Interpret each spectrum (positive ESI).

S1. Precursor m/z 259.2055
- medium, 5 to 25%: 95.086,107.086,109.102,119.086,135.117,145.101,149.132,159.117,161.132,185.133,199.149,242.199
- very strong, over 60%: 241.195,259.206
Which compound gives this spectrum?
Ion formula C18H27O+; adduct and structure open. (p = 1.00). Retention 6.7 min.
Peak assignments: 95.086 = C7H11+; 107.086 = C8H11+; 109.102 = C8H13+; 119.086 = C9H11+; 135.117 = C10H15+; 145.101 = C11H13+; 149.132 = C11H17+; 159.117 = C12H15+; 161.132 = C12H17+ (C6H10O lost); 185.133 = C14H17+ (C4H10O lost); 199.149 = C15H19+ (C3H8O lost); 241.195 = C18H25+ (H2O lost); 259.206 = C18H27O+ (precursor)

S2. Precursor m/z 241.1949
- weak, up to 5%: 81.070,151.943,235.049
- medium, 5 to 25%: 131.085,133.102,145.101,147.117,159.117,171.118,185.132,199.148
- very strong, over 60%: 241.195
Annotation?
Ion formula C18H25+; adduct and structure open. (p = 1.00). Retention 6.7 min.
Peak assignments: 81.070 = C6H9+; 131.085 = C10H11+; 133.102 = C10H13+; 145.101 = C11H13+ (C7H12 lost); 147.117 = C11H15+ (C7H10 lost); 159.117 = C12H15+ (C6H10 lost); 171.118 = C13H15+ (C5H10 lost); 185.132 = C14H17+ (C4H8 lost); 199.148 = C15H19+ (C3H6 lost); 241.195 = C18H25+ (precursor)

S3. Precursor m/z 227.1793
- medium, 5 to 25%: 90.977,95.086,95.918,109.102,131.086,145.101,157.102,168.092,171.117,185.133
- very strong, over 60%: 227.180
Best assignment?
Ion formula C17H23+; adduct and structure open. (p = 0.98). Retention 6.7 min.
Peak assignments: 95.086 = C7H11+; 109.102 = C8H13+; 131.086 = C10H11+ (C7H12 lost); 145.101 = C11H13+ (C6H10 lost); 157.102 = C12H13+ (C5H10 lost); 171.117 = C13H15+ (C4H8 lost); 185.133 = C14H17+ (C3H6 lost); 227.180 = C17H23+ (precursor)
Structure candidates, most likely first: 1,1,4a,6-tetramethyl-3,4,9,9a-tetrahydro-2H-fluoren-9-ol, Cc1ccc2c(c1)C1(C)CCCC(C)(C)C1C2O as [M+H-H2O]+: 0.12; heptadeca-1,7,9-trien-11,13-diyne, C=CCCCCC=CC=CC#CC#CCCC as [M+H]+: 0.05; something else: 0.83

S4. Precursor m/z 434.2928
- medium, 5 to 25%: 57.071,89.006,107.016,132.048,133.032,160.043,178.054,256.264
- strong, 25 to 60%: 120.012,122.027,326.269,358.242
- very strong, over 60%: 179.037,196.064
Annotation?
Ion C22H44NO5S+, likely [M+H]+ of C22H43NO5S; structure open. (p = 0.98). Retention 6.7 min.
Peak assignments: 57.071 = C4H9+; 89.006 = C3H5OS+; 107.016 = C3H7O2S+; 120.012 = C3H6NO2S+; 122.027 = C3H8NO2S+; 132.048 = C5H10NOS+; 133.032 = C5H9O2S+; 160.043 = C6H10NO2S+; 178.054 = C6H12NO3S+; 179.037 = C6H11O4S+; 196.064 = C6H14NO4S+; 256.264 = C16H34NO+; 326.269 = C19H36NO3+; 358.242 = C19H36NO3S+ (C3H8O2 lost)
Structure candidates for C22H43NO5S [M+H]+, most likely first: CCCCCCCCCCCCCCCC(=O)NC(CSCC(O)CO)C(=O)O: 0.50; CCCCCCCCCCCCCCCC(=O)NC(CSC(CO)CO)C(=O)O: 0.09; something else: 0.41

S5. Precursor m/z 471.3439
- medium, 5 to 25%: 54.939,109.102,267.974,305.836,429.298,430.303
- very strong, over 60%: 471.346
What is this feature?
Unknown. Retention 6.7 min.

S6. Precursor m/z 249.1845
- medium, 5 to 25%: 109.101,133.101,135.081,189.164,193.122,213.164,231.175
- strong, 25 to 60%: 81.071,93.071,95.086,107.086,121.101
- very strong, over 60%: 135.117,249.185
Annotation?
Ion formula C16H25O2+; adduct and structure open. (p = 1.00). Retention 6.8 min.
Peak assignments: 81.071 = C6H9+; 93.071 = C7H9+; 95.086 = C7H11+; 107.086 = C8H11+; 109.101 = C8H13+; 121.101 = C9H13+; 133.101 = C10H13+; 135.081 = C9H11O+; 135.117 = C10H15+; 189.164 = C14H21+ (C2H4O2 lost); 193.122 = C12H17O2+ (C4H8 lost); 213.164 = C16H21+ (2 H2O lost); 231.175 = C16H23O+ (H2O lost); 249.185 = C16H25O2+ (precursor)

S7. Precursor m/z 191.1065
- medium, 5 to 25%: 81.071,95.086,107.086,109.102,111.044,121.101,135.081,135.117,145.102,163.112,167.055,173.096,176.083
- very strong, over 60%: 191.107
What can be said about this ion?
Ion formula C12H15O2+; adduct and structure open. (p = 1.00). Retention 6.8 min.
Peak assignments: 81.071 = C6H9+; 95.086 = C7H11+ (C5H4O2 lost); 107.086 = C8H11+ (C4H4O2 lost); 109.102 = C8H13+ (C4H2O2 lost); 111.044 = C6H7O2+ (C6H8 lost); 121.101 = C9H13+ (C3H2O2 lost); 135.081 = C9H11O+ (C3H4O lost); 135.117 = C10H15+ (C2O2 lost); 145.102 = C11H13+ (CH2O2 lost); 163.112 = C11H15O+ (CO lost); 173.096 = C12H13O+ (H2O lost); 176.083 = C11H12O2+•; 191.107 = C12H15O2+ (precursor)

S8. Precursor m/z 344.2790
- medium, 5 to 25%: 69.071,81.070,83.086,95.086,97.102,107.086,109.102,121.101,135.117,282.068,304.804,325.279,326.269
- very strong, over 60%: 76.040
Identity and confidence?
Ion formula C19H38NO4+; adduct and structure open. (p = 1.00). Retention 6.8 min.
Peak assignments: 69.071 = C5H9+; 76.040 = C2H6NO2+; 81.070 = C6H9+; 83.086 = C6H11+; 95.086 = C7H11+; 97.102 = C7H13+; 107.086 = C8H11+; 109.102 = C8H13+; 121.101 = C9H13+; 135.117 = C10H15+; 326.269 = C19H36NO3+ (H2O lost)

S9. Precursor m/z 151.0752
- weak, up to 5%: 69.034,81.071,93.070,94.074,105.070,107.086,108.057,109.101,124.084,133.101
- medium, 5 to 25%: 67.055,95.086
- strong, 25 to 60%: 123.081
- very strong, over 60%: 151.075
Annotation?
Ion C9H11O2+, likely [M+H]+ of C9H10O2; structure open. (p = 0.71). Retention 6.8 min.
Peak assignments: 67.055 = C5H7+ (C4H4O2 lost); 69.034 = C4H5O+ (C5H6O lost); 81.071 = C6H9+ (C3H2O2 lost); 93.070 = C7H9+ (C2H2O2 lost); 95.086 = C7H11+ (C2O2 lost); 105.070 = C8H9+ (CH2O2 lost); 107.086 = C8H11+ (CO2 lost); 123.081 = C8H11O+ (CO lost); 151.075 = C9H11O2+ (precursor)
Structure candidates for C9H10O2 [M+H]+, most likely first: 2-Ethyl-4-(2-furanyl)-2-propenal, CCC(C=O)=Cc1ccco1: 0.12; 2-methyl-3-(3-methylfuran-2-yl)prop-2-enal, CC(C=O)=Cc1occc1C: 0.06; something else: 0.82

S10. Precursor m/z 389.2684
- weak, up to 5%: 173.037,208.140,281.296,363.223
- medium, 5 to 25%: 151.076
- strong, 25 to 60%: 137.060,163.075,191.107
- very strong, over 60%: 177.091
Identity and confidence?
Ion formula C24H37O4+; adduct and structure open. (p = 0.96). Retention 6.8 min.
Peak assignments: 137.060 = C8H9O2+; 151.076 = C9H11O2+; 163.075 = C10H11O2+; 177.091 = C11H13O2+; 191.107 = C12H15O2+

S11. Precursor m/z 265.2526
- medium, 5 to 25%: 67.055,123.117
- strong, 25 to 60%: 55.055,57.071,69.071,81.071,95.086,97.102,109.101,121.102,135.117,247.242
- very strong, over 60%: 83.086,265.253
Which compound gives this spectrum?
C18H34O2, seen as [M+H-H2O]+: FA 18:1. Retention 6.9 min.
Peak assignments: 55.055 = C4H7+; 57.071 = C4H9+; 67.055 = C5H7+; 69.071 = C5H9+; 81.071 = C6H9+; 83.086 = C6H11+; 95.086 = C7H11+; 97.102 = C7H13+; 109.101 = C8H13+; 121.102 = C9H13+; 123.117 = C9H15+; 135.117 = C10H15+; 247.242 = C18H31+ (H2O lost); 265.253 = C18H33O+ (precursor)

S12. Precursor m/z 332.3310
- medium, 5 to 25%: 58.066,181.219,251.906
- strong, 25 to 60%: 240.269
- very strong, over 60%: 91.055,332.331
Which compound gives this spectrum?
Benzyl-dimethyl-tetradecylammonium, CCCCCCCCCCCCCC[N+](C)(C)Cc1ccccc1 or a close isomer (C23H42N, [M]+). Class: Benzene and substituted derivatives. (p = 0.95). Retention 6.9 min.
Peak assignments: 58.066 = C3H8N+; 91.055 = C7H7+; 240.269 = C16H34N+ (C7H8 lost); 332.331 = C23H42N+ (precursor)
Structure candidates for C23H42N [M]+, most likely first: Benzyl-dimethyl-tetradecylammonium, CCCCCCCCCCCCCC[N+](C)(C)Cc1ccccc1: 0.95; something else: 0.05

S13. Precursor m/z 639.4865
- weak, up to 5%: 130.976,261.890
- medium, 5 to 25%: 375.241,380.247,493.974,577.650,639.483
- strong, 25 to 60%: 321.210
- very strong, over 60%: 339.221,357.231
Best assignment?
Not annotated. Retention 7.0 min.

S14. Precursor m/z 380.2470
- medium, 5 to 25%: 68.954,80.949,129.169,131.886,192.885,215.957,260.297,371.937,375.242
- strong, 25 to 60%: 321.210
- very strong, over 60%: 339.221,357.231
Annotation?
No annotation. Retention 7.0 min.

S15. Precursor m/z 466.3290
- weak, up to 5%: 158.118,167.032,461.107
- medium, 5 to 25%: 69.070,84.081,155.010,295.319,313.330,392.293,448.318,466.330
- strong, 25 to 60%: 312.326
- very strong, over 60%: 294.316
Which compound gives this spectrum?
Ion C23H49NO6P+, likely [M+H]+ of C23H48NO6P; structure open. (p = 0.96). Retention 7.0 min.
Peak assignments: 69.070 = C5H9+; 84.081 = C5H10N+; 155.010 = C3H8O5P+; 158.118 = C8H16NO2+; 294.316 = C20H40N+; 312.326 = C20H42NO+; 392.293 = C20H43NO4P+ (C3H6O2 lost); 448.318 = C23H47NO5P+ (H2O lost); 466.330 = C23H49NO6P+ (precursor)
Structure candidates for C23H48NO6P [M+H]+, most likely first: CCCCCCCCC=CCCCCCCCCNCCOP(=O)(O)OCC(O)CO (in silico): 0.09; something else: 0.91

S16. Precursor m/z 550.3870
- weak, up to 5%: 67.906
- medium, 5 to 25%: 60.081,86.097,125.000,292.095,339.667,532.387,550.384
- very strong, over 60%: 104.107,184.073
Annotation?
Fragments are those of a lysophosphatidylcholine. Mass fits LPC 20:1, C28H56NO7P, as [M+H]+. Retention 7.0 min.
Peak assignments: 60.081 = C3H10N+; 86.097 = C5H12N+; 104.107 = C5H14NO+; 125.000 = C2H6O4P+; 184.073 = C5H15NO4P+; 292.095 = C11H19NO6P+; 550.384 = C28H57NO7P+ (precursor)

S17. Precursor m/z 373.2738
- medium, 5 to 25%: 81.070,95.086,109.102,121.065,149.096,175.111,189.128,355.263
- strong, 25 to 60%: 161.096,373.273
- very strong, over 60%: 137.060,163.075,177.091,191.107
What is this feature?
Ion formula C24H37O3+; adduct and structure open. (p = 0.99). Retention 7.0 min.
Peak assignments: 81.070 = C6H9+; 95.086 = C7H11+; 109.102 = C8H13+; 121.065 = C8H9O+; 137.060 = C8H9O2+; 149.096 = C10H13O+; 161.096 = C11H13O+; 163.075 = C10H11O2+; 175.111 = C12H15O+; 177.091 = C11H13O2+; 189.128 = C13H17O+; 191.107 = C12H15O2+; 355.263 = C24H35O2+ (H2O lost); 373.273 = C24H37O3+ (precursor)

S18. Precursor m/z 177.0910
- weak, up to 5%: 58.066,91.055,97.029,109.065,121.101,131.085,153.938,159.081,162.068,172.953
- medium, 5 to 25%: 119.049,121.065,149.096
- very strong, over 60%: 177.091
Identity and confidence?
Ion formula C11H13O2+; adduct and structure open. (p = 1.00). Retention 7.1 min.
Peak assignments: 91.055 = C7H7+ (C4H6O2 lost); 97.029 = C5H5O2+ (C6H8 lost); 109.065 = C7H9O+ (C4H4O lost); 119.049 = C8H7O+ (C3H6O lost); 121.065 = C8H9O+ (C3H4O lost); 121.101 = C9H13+ (C2O2 lost); 131.085 = C10H11+ (CH2O2 lost); 149.096 = C10H13O+ (CO lost); 159.081 = C11H11O+ (H2O lost); 162.068 = C10H10O2+•; 177.091 = C11H13O2+ (precursor)

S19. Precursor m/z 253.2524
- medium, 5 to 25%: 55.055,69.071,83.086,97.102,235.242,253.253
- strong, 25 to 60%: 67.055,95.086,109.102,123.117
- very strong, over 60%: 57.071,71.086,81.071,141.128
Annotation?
Ion formula C17H33O+; adduct and structure open. (p = 1.00). Retention 7.1 min.
Peak assignments: 55.055 = C4H7+; 57.071 = C4H9+; 67.055 = C5H7+; 69.071 = C5H9+; 71.086 = C5H11+; 81.071 = C6H9+; 83.086 = C6H11+; 95.086 = C7H11+; 97.102 = C7H13+; 109.102 = C8H13+; 123.117 = C9H15+; 141.128 = C9H17O+; 235.242 = C17H31+ (H2O lost); 253.253 = C17H33O+ (precursor)

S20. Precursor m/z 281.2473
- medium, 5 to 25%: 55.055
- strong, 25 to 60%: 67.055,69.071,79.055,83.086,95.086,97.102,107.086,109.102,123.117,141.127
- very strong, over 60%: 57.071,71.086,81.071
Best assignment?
Ion formula C18H33O2+; adduct and structure open. (p = 1.00). Retention 7.1 min.
Peak assignments: 55.055 = C4H7+; 57.071 = C4H9+; 67.055 = C5H7+; 69.071 = C5H9+; 71.086 = C5H11+; 79.055 = C6H7+; 81.071 = C6H9+; 83.086 = C6H11+; 95.086 = C7H11+; 97.102 = C7H13+; 107.086 = C8H11+; 109.102 = C8H13+; 123.117 = C9H15+; 141.127 = C9H17O+

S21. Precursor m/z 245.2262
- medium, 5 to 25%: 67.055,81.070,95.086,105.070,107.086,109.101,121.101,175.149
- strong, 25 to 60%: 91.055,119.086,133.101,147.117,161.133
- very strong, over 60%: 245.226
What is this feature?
Ion formula C18H29+; adduct and structure open. (p = 1.00). Retention 7.1 min.
Peak assignments: 67.055 = C5H7+; 81.070 = C6H9+; 91.055 = C7H7+; 95.086 = C7H11+; 105.070 = C8H9+; 107.086 = C8H11+; 109.101 = C8H13+; 119.086 = C9H11+; 121.101 = C9H13+; 133.101 = C10H13+; 147.117 = C11H15+ (C7H14 lost); 161.133 = C12H17+ (C6H12 lost); 175.149 = C13H19+ (C5H10 lost); 245.226 = C18H29+ (precursor)

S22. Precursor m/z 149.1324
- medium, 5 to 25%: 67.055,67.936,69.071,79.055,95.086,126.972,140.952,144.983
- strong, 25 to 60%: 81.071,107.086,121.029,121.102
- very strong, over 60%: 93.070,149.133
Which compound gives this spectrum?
Ion formula C11H17+; adduct and structure open. (p = 1.00). Retention 7.1 min.
Peak assignments: 67.055 = C5H7+ (C6H10 lost); 69.071 = C5H9+ (C6H8 lost); 79.055 = C6H7+ (C5H10 lost); 81.071 = C6H9+ (C5H8 lost); 93.070 = C7H9+ (C4H8 lost); 95.086 = C7H11+ (C4H6 lost); 107.086 = C8H11+ (C3H6 lost); 121.102 = C9H13+ (C2H4 lost); 149.133 = C11H17+ (precursor)

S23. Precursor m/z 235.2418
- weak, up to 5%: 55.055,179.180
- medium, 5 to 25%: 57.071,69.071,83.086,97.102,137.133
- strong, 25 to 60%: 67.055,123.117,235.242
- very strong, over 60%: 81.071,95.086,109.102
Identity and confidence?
Ion formula C17H31+; adduct and structure open. (p = 1.00). Retention 7.1 min.
Peak assignments: 55.055 = C4H7+; 57.071 = C4H9+; 67.055 = C5H7+; 69.071 = C5H9+; 81.071 = C6H9+; 83.086 = C6H11+; 95.086 = C7H11+; 97.102 = C7H13+; 109.102 = C8H13+; 123.117 = C9H15+; 137.133 = C10H17+ (C7H14 lost); 179.180 = C13H23+ (C4H8 lost); 235.242 = C17H31+ (precursor)
Structure candidates, most likely first: heptadeca-8,10-dien-7-ol, CCCCCCC=CC=CC(O)CCCCCC as [M+H-H2O]+: 0.12; heptadeca-9,11-dien-8-ol, CCCCCC=CC=CC(O)CCCCCCC as [M+H-H2O]+: 0.12; heptadeca-7,9-dien-6-ol, CCCCCCCC=CC=CC(O)CCCCC as [M+H-H2O]+: 0.12; 3Z,6Z,9Z-Heptadecatriene, CCC=CCC=CCC=CCCCCCCC as [M+H]+: 0.08; something else: 0.56

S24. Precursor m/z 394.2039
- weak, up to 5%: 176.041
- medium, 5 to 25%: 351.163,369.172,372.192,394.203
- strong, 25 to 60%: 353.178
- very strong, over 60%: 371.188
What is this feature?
Unassigned. Retention 7.1 min.

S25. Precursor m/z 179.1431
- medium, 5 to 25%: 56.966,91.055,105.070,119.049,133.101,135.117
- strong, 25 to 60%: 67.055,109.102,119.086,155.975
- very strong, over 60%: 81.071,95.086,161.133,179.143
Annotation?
Ion formula C12H19O+; adduct and structure open. (p = 1.00). Retention 7.2 min.
Peak assignments: 67.055 = C5H7+; 81.071 = C6H9+ (C6H10O lost); 91.055 = C7H7+ (C5H12O lost); 95.086 = C7H11+ (C5H8O lost); 105.070 = C8H9+ (C4H10O lost); 109.102 = C8H13+ (C4H6O lost); 119.086 = C9H11+ (C3H8O lost); 133.101 = C10H13+ (C2H6O lost); 135.117 = C10H15+ (C2H4O lost); 161.133 = C12H17+ (H2O lost); 179.143 = C12H19O+ (precursor)

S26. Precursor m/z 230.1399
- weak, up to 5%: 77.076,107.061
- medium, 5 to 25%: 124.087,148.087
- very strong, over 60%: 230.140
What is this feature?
Ion formula C12H16N5+; adduct and structure open. (p = 0.95). Retention 7.2 min.
Peak assignments: 107.061 = C6H7N2+; 124.087 = C6H10N3+; 148.087 = C8H10N3+ (C4H6N2 lost); 230.140 = C12H16N5+ (precursor)

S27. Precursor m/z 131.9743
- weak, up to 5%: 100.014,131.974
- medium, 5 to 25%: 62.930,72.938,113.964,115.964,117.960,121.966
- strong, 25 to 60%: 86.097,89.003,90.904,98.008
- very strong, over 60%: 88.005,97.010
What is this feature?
Unassigned. Retention 7.7 min.

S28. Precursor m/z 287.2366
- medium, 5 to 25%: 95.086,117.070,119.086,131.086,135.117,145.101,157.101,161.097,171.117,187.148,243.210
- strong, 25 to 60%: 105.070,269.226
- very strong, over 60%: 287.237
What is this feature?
Ion formula C20H31O+; adduct and structure open. (p = 1.00). Retention 7.8 min.
Peak assignments: 95.086 = C7H11+; 105.070 = C8H9+; 117.070 = C9H9+; 119.086 = C9H11+; 131.086 = C10H11+; 135.117 = C10H15+; 145.101 = C11H13+; 157.101 = C12H13+; 161.097 = C11H13O+; 171.117 = C13H15+; 187.148 = C14H19+; 243.210 = C18H27+ (C2H4O lost); 269.226 = C20H29+ (H2O lost); 287.237 = C20H31O+ (precursor)

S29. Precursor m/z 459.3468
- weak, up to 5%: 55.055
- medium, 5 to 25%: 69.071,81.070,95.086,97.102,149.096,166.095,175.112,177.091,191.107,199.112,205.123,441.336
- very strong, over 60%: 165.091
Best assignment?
Ion formula C29H47O4+; adduct and structure open. (p = 1.00). Retention 7.8 min.
Peak assignments: 55.055 = C4H7+; 69.071 = C5H9+; 81.070 = C6H9+; 95.086 = C7H11+; 97.102 = C7H13+; 149.096 = C10H13O+; 165.091 = C10H13O2+; 175.112 = C12H15O+; 177.091 = C11H13O2+; 191.107 = C12H15O2+; 199.112 = C14H15O+; 205.123 = C13H17O2+; 441.336 = C29H45O3+ (H2O lost)

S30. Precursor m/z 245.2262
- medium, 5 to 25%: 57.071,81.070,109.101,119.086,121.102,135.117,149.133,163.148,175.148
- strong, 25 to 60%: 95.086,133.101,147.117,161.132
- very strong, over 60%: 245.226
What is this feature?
Ion formula C18H29+; adduct and structure open. (p = 1.00). Retention 7.8 min.
Peak assignments: 57.071 = C4H9+; 81.070 = C6H9+; 95.086 = C7H11+; 109.101 = C8H13+; 119.086 = C9H11+; 121.102 = C9H13+; 133.101 = C10H13+; 135.117 = C10H15+; 147.117 = C11H15+ (C7H14 lost); 149.133 = C11H17+ (C7H12 lost); 161.132 = C12H17+ (C6H12 lost); 163.148 = C12H19+ (C6H10 lost); 175.148 = C13H19+ (C5H10 lost); 245.226 = C18H29+ (precursor)

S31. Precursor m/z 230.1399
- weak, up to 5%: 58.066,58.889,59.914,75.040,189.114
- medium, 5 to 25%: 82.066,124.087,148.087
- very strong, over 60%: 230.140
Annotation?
Ion formula C12H16N5+; adduct and structure open. (p = 0.99). Retention 8.2 min.
Peak assignments: 58.066 = C3H8N+; 82.066 = C5H8N+; 124.087 = C6H10N3+; 148.087 = C8H10N3+ (C4H6N2 lost); 189.114 = C10H13N4+ (C2H3N lost); 230.140 = C12H16N5+ (precursor)

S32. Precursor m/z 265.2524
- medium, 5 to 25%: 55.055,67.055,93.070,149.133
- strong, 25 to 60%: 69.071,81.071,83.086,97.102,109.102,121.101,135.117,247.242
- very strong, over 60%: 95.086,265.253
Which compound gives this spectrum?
Ion C18H33O+, likely [M+H-H2O]+ of C18H34O2; structure open. Class: Fatty Acyls. (p = 0.93). Retention 8.4 min.
Peak assignments: 55.055 = C4H7+; 67.055 = C5H7+; 69.071 = C5H9+; 81.071 = C6H9+; 83.086 = C6H11+; 93.070 = C7H9+; 95.086 = C7H11+; 97.102 = C7H13+; 109.102 = C8H13+; 121.101 = C9H13+; 135.117 = C10H15+; 149.133 = C11H17+; 247.242 = C18H31+ (H2O lost); 265.253 = C18H33O+ (precursor)

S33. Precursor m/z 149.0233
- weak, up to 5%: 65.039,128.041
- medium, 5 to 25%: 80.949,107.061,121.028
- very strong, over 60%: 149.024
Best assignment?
Ion formula C8H5O3+; adduct and structure open. (p = 1.00). Retention 9.0 min.
Peak assignments: 65.039 = C5H5+ (C3O3 lost); 121.028 = C7H5O2+ (CO lost); 149.024 = C8H5O3+ (precursor)

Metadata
Organism: Rattus norvegicus
Acquired on: Q Exactive
Preparation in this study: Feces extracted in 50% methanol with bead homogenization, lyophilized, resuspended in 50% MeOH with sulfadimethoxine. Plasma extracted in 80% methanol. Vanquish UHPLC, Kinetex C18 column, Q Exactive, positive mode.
Extract: methanol-water methanol-water (1:1)
Sleep: ad libitum
Strain: Sprague Dawley
Treatment: control diet
Time: time point 4
Method: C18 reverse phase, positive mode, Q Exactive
Material: feces
Latitude and longitude as deposited: 42.06 N, 87.67 W
Project: ONR Primary - Stool and Plasma
